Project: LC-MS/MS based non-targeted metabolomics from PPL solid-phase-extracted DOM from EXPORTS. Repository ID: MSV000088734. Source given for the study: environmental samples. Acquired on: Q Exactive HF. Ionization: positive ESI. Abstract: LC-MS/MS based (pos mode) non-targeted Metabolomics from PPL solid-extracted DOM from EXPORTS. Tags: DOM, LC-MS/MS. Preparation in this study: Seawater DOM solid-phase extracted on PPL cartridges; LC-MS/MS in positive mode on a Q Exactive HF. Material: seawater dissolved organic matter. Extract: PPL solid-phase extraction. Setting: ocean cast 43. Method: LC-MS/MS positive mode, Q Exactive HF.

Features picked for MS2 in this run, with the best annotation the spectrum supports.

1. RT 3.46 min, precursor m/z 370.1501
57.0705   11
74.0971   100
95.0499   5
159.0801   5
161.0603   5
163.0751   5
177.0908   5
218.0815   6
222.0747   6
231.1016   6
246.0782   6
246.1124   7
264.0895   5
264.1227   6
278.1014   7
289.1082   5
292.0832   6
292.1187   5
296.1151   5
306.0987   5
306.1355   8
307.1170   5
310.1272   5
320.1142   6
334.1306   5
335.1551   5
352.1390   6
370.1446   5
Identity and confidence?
Ion formula probably C17H24NO8+. (p = 0.89)

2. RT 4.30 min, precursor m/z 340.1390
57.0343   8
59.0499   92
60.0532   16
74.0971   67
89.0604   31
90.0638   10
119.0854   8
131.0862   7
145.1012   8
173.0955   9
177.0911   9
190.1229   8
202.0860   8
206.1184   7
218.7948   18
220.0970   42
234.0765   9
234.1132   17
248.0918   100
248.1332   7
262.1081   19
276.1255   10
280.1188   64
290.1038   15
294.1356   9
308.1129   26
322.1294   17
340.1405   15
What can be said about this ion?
Main product ions: 280.1188 C14H18NO5+, 248.0918 C13H14NO4+, 74.0971 C4H12N+, 59.0499 C3H7O+. C16H22NO7+; most likely C16H21NO7 as [M+H]+. No structure assigned. (p = 0.91)
